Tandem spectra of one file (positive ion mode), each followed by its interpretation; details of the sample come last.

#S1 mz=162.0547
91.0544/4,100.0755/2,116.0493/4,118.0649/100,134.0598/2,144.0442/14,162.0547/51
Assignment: [M+H]+ of Indole-3-carboxylic acid (C9H7NO2); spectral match. O=C(O)c1c[nH]c2ccccc12. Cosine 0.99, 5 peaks. Eluted at 498 s.
Peak formulas, by exact mass: 162.0547 = C9H8NO2+ precursor | 144.0442 = C9H6NO+ loss of H2O | 134.0598 = C8H8NO+ loss of CO | 118.0649 = C8H8N+ loss of CO2 | 116.0493 = C8H6N+ loss of CH2O2 | 91.0544 = C7H7+ loss of C2HNO2

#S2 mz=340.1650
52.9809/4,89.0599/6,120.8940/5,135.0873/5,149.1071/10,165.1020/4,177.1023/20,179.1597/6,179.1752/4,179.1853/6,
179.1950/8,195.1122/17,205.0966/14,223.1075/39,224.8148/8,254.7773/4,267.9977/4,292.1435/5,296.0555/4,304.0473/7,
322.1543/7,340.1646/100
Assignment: Ion C19H22N3O3+, likely [M+H]+ of C19H21N3O3; structure open. Eluted at 498 s.
Peak formulas, by exact mass: 340.1646 = C19H22N3O3+ precursor | 322.1543 = C19H20N3O2+ loss of H2O | 292.1435 = C18H18N3O+ loss of CH4O2 | 223.1075 = C11H15N2O3+ | 205.0966 = C11H13N2O2+ | 195.1122 = C10H15N2O2+ | 177.1023 = C10H13N2O+ | 165.1020 = C9H13N2O+ | 149.1071 = C9H13N2+

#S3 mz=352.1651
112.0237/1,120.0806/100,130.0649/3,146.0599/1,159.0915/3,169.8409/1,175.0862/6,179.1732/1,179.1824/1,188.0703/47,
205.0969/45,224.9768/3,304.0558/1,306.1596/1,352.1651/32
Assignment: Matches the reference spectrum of H-phe-trp-oh. Formula C20H21N3O3, ion [M+H]+, structure NC(Cc1ccccc1)C(=O)NC(Cc1c[nH]c2ccccc12)C(=O)O. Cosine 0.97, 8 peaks. Eluted at 499 s.
Peak formulas, by exact mass: 352.1651 = C20H22N3O3+ precursor | 306.1596 = C19H20N3O+ loss of CH2O2 | 205.0969 = C11H13N2O2+ (*NC(Cc1c[nH]c2ccccc12)C(=O)O) | 188.0703 = C11H10NO2+ (*C(Cc1c[nH]c2ccccc12)C(=O)O) | 175.0862 = C10H11N2O+ | 159.0915 = C10H11N2+ tryptophan immonium | 146.0599 = C9H8NO+ | 130.0649 = C9H8N+ indolylmethyl (quinolinium) | 120.0806 = C8H10N+ phenylalanine immonium

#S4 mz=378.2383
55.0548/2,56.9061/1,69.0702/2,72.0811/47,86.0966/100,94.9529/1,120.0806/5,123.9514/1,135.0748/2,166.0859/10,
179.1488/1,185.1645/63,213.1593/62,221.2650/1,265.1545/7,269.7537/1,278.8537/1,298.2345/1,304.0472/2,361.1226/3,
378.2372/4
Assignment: Ion C20H32N3O4+, likely [M+H]+ of C20H31N3O4; structure open. Eluted at 501 s.
Candidates for C20H31N3O4 [M+H]+, with the chance of each: Ile-Val-Phe, CCC(C)C(N)C(=O)NC(C(=O)NC(Cc1ccccc1)C(=O)O)C(C)C 44% | Leu-Val-Phe, CC(C)CC(N)C(=O)NC(C(=O)NC(Cc1ccccc1)C(=O)O)C(C)C 4% | Val-Ile-Phe, CCC(C)C(NC(=O)C(N)C(C)C)C(=O)NC(Cc1ccccc1)C(=O)O 3% | other 49%
Peak formulas, by exact mass: 378.2372 = C20H32N3O4+ precursor | 265.1545 = C14H21N2O3+ | 213.1593 = C11H21N2O2+ | 185.1645 = C10H21N2O+ | 166.0859 = C9H12NO2+ | 120.0806 = C8H10N+ | 86.0966 = C5H12N+ | 72.0811 = C4H10N+

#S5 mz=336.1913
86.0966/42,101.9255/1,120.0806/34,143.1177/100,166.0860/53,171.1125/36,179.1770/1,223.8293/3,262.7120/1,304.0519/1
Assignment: Ion C17H26N3O4+, likely [M+H]+ of C17H25N3O4; structure open. Eluted at 502 s.
Candidates for C17H25N3O4 [M+H]+, with the chance of each: Gly-Leu-Phe, CC(C)CC(NC(=O)CN)C(=O)NC(Cc1ccccc1)C(=O)O 20% | Leu-Gly-Phe, CC(C)CC(N)C(=O)NCC(=O)NC(Cc1ccccc1)C(=O)O 5% | Val-Ala-Phe, CC(NC(=O)C(N)C(C)C)C(=O)NC(Cc1ccccc1)C(=O)O 4% | other 71%
Peak formulas, by exact mass: 171.1125 = C8H15N2O2+ | 166.0860 = C9H12NO2+ | 143.1177 = C7H15N2O+ | 120.0806 = C8H10N+ | 86.0966 = C5H12N+

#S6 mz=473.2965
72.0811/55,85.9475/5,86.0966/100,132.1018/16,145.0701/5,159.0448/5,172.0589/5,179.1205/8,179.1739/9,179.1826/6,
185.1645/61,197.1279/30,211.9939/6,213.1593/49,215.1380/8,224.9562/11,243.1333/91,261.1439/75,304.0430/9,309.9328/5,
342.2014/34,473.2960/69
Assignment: Ion C22H41N4O7+, likely [M+H]+ of C22H40N4O7; structure open. Eluted at 502 s.
Peak formulas, by exact mass: 473.2960 = C22H41N4O7+ precursor | 342.2014 = C16H28N3O5+ | 261.1439 = C11H21N2O5+ | 243.1333 = C11H19N2O4+ | 215.1380 = C10H19N2O3+ | 213.1593 = C11H21N2O2+ | 197.1279 = C10H17N2O2+ | 185.1645 = C10H21N2O+ | 132.1018 = C6H14NO2+ | 86.0966 = C5H12N+ | 72.0811 = C4H10N+

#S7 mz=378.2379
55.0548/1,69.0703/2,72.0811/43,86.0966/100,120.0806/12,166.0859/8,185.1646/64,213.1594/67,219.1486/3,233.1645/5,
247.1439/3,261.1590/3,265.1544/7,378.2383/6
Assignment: Ion C20H32N3O4+, likely [M+H]+ of C20H31N3O4; structure open. Eluted at 504 s.
Candidates for C20H31N3O4 [M+H]+, with the chance of each: Ile-Val-Phe, CCC(C)C(N)C(=O)NC(C(=O)NC(Cc1ccccc1)C(=O)O)C(C)C 44% | Leu-Val-Phe, CC(C)CC(N)C(=O)NC(C(=O)NC(Cc1ccccc1)C(=O)O)C(C)C 4% | Val-Ile-Phe, CCC(C)C(NC(=O)C(N)C(C)C)C(=O)NC(Cc1ccccc1)C(=O)O 3% | other 49%
Peak formulas, by exact mass: 378.2383 = C20H32N3O4+ precursor | 265.1544 = C14H21N2O3+ | 233.1645 = C14H21N2O+ | 213.1594 = C11H21N2O2+ | 185.1646 = C10H21N2O+ | 166.0859 = C9H12NO2+ | 120.0806 = C8H10N+ | 86.0966 = C5H12N+ | 72.0811 = C4H10N+

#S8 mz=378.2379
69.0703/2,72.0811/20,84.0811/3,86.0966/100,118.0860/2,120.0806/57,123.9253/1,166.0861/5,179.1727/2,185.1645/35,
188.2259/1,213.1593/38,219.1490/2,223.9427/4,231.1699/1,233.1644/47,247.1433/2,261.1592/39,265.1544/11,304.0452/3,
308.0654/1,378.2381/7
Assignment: Ion C20H32N3O4+, likely [M+H]+ of C20H31N3O4; structure open. Eluted at 506 s.
Candidates for C20H31N3O4 [M+H]+, with the chance of each: Ile-Phe-Val, CCC(C)C(N)C(=O)NC(Cc1ccccc1)C(=O)NC(C(=O)O)C(C)C 23% | Leu-Phe-Val, CC(C)CC(N)C(=O)NC(Cc1ccccc1)C(=O)NC(C(=O)O)C(C)C 5% | Leu-Val-Phe, CC(C)CC(N)C(=O)NC(C(=O)NC(Cc1ccccc1)C(=O)O)C(C)C 4% | other 68%
Peak formulas, by exact mass: 378.2381 = C20H32N3O4+ precursor | 265.1544 = C14H21N2O3+ | 261.1592 = C15H21N2O2+ | 233.1644 = C14H21N2O+ | 213.1593 = C11H21N2O2+ | 185.1645 = C10H21N2O+ | 166.0861 = C9H12NO2+ | 120.0806 = C8H10N+ | 86.0966 = C5H12N+ | 72.0811 = C4H10N+

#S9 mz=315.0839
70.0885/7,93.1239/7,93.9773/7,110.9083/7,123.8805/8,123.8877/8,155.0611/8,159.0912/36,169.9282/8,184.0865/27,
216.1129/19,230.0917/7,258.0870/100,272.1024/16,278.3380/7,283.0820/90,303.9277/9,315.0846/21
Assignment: No annotation. Eluted at 507 s.

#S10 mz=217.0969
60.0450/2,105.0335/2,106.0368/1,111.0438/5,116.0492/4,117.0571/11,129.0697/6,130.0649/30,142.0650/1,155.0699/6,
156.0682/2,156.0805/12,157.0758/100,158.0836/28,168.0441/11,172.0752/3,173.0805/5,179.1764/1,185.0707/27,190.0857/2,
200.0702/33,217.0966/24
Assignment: The ion is C12H13N2O2+. Eluted at 507 s.
Candidates for C12H14N2O3 [M+H-H2O]+, with the chance of each: methyl 2-amino-3-hydroxy-3-(1H-indol-3-yl)propanoate, COC(=O)C(N)C(O)c1c[nH]c2ccccc12 13% | other 87%
Peak formulas, by exact mass: 217.0966 = C12H13N2O2+ precursor | 200.0702 = C12H10NO2+ loss of NH3 | 185.0707 = C11H9N2O+ loss of CH4O | 168.0441 = C11H6NO+ loss of CH7NO | 158.0836 = C10H10N2+• | 157.0758 = C10H9N2+ loss of C2H4O2 | 156.0805 = C11H10N+ loss of CH3NO2 | 130.0649 = C9H8N+ loss of C3H5NO2 | 129.0697 = C10H9+ loss of C2H4N2O2 | 117.0571 = C8H7N+• | 116.0492 = C8H6N+ | 111.0438 = C6H7O2+

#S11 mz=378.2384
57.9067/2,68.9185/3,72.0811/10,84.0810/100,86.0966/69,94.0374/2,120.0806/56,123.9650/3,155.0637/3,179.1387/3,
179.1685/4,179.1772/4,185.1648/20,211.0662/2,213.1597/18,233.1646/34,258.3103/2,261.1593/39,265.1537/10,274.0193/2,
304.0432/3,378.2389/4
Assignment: Ion C20H32N3O4+, likely [M+H]+ of C20H31N3O4; structure open. Eluted at 508 s.
Candidates for C20H31N3O4 [M+H]+, with the chance of each: Ile-Phe-Val, CCC(C)C(N)C(=O)NC(Cc1ccccc1)C(=O)NC(C(=O)O)C(C)C 23% | Leu-Phe-Val, CC(C)CC(N)C(=O)NC(Cc1ccccc1)C(=O)NC(C(=O)O)C(C)C 5% | Leu-Val-Phe, CC(C)CC(N)C(=O)NC(C(=O)NC(Cc1ccccc1)C(=O)O)C(C)C 4% | other 68%
Peak formulas, by exact mass: 378.2389 = C20H32N3O4+ precursor | 265.1537 = C14H21N2O3+ | 261.1593 = C15H21N2O2+ | 233.1646 = C14H21N2O+ | 213.1597 = C11H21N2O2+ | 185.1648 = C10H21N2O+ | 120.0806 = C8H10N+ | 86.0966 = C5H12N+ | 84.0810 = C5H10N+ | 72.0811 = C4H10N+

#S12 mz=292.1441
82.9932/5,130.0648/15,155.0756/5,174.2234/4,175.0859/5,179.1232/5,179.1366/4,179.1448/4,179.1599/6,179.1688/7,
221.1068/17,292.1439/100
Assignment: Unknown. Eluted at 512 s.

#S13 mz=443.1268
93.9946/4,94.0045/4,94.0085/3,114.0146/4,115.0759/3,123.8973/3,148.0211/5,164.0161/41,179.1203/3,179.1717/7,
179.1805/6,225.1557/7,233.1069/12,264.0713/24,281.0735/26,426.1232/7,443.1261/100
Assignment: No confident match or formula. Eluted at 515 s.

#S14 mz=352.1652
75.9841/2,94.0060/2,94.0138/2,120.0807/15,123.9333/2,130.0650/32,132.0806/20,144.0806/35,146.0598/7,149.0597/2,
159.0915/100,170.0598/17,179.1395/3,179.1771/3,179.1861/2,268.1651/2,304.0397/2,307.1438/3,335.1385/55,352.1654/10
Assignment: [M+H]+, C20H21N3O3, NC(Cc1c[nH]c2ccccc12)C(=O)NC(Cc1ccccc1)C(=O)O, Trp-Phe [level 2]. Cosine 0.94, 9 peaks. Eluted at 515 s.
Peak formulas, by exact mass: 352.1654 = C20H22N3O3+ precursor | 335.1385 = C20H19N2O3+ loss of NH3 | 307.1438 = C19H19N2O2+ loss of CH3NO | 170.0598 = C11H8NO+ | 159.0915 = C10H11N2+ tryptophan immonium | 146.0598 = C9H8NO+ | 144.0806 = C10H10N+ | 132.0806 = C9H10N+ (*Cc1c[nH]c2ccccc12) | 130.0650 = C9H8N+ indolylmethyl (quinolinium) | 120.0807 = C8H10N+ phenylalanine immonium

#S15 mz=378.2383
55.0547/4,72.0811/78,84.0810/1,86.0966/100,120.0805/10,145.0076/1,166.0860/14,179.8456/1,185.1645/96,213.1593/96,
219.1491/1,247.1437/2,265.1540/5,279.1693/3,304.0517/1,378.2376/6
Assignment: Ion C20H32N3O4+, likely [M+H]+ of C20H31N3O4; structure open. Class: Polypeptides. Eluted at 517 s.
Candidates for C20H31N3O4 [M+H]+, with the chance of each: Ile-Val-Phe, CCC(C)C(N)C(=O)NC(C(=O)NC(Cc1ccccc1)C(=O)O)C(C)C 44% | Leu-Val-Phe, CC(C)CC(N)C(=O)NC(C(=O)NC(Cc1ccccc1)C(=O)O)C(C)C 4% | Val-Ile-Phe, CCC(C)C(NC(=O)C(N)C(C)C)C(=O)NC(Cc1ccccc1)C(=O)O 3% | other 49%
Peak formulas, by exact mass: 378.2376 = C20H32N3O4+ precursor | 265.1540 = C14H21N2O3+ | 213.1593 = C11H21N2O2+ | 185.1645 = C10H21N2O+ | 166.0860 = C9H12NO2+ | 120.0805 = C8H10N+ | 86.0966 = C5H12N+ | 72.0811 = C4H10N+

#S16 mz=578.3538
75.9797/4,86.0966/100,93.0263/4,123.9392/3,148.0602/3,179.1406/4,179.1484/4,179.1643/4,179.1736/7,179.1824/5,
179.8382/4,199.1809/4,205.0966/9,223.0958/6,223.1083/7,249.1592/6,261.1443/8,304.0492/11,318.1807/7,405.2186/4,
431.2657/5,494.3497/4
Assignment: Unassigned. Eluted at 517 s.

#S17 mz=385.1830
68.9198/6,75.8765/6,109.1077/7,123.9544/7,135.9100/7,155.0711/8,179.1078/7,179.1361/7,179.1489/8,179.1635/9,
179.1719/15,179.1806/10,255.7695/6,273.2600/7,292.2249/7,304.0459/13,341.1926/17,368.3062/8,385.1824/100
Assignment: Unknown. Eluted at 523 s.

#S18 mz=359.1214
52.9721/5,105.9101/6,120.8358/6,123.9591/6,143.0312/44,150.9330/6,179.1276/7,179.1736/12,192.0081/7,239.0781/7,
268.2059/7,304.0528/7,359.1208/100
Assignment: No confident match or formula. Eluted at 525 s.

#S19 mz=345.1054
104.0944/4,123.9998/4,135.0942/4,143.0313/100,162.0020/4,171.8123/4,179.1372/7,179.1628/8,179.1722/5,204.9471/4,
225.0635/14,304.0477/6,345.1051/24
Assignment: No annotation. Eluted at 528 s.

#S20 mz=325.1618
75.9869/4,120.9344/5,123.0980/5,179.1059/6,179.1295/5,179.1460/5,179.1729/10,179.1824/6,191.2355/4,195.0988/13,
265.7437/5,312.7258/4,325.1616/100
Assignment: No annotation. Eluted at 540 s.

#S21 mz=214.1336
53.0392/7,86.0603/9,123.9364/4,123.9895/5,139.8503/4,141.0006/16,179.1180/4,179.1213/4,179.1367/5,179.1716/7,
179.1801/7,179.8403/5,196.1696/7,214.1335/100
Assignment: No confident match or formula. Eluted at 540 s.

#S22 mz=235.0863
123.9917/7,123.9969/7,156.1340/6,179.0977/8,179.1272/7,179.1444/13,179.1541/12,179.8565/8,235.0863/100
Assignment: Unknown. Eluted at 543 s.

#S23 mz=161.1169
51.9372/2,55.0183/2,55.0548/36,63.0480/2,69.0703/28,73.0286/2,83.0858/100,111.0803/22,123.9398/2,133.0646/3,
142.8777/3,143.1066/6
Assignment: Ion C8H17O3+, likely [M+H]+ of C8H16O3; structure open. Eluted at 547 s.
Peak formulas, by exact mass: 143.1066 = C8H15O2+ loss of H2O | 111.0803 = C7H11O+ loss of CH6O2 | 83.0858 = C6H11+ loss of C2H6O3 | 69.0703 = C5H9+ loss of C3H8O3 | 55.0548 = C4H7+

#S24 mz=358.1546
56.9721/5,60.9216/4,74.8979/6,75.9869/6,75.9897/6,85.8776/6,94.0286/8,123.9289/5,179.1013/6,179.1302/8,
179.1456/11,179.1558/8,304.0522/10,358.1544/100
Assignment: No annotation. Eluted at 554 s.

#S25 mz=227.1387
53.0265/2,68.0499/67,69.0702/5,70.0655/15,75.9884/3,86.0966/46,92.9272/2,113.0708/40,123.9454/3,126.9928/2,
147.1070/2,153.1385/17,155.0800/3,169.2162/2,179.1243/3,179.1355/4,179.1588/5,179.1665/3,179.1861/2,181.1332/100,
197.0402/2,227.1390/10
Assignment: Ion C11H19N2O3+, likely [M+H]+ of C11H18N2O3; structure open. Class: Carboxylic acids and derivatives. Eluted at 554 s.
Peak formulas, by exact mass: 227.1390 = C11H19N2O3+ precursor | 181.1332 = C10H17N2O+ loss of CH2O2 | 153.1385 = C9H17N2+ loss of C2H2O3 | 113.0708 = C5H9N2O+ | 86.0966 = C5H12N+ | 70.0655 = C4H8N+ | 69.0702 = C5H9+ | 68.0499 = C4H6N+

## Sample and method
Method: positive ionization, MS/MS, C18 HPLC-HRMS
Run type: pooled QC
Study: Comparative metabolomics with Metaboseek reveals functions of peroxisomal alpha-oxidation in C. elegans
Keywords: metabolomics, C. elegans, alpha-oxidation, beta-oxidation, peroxisome, comparative
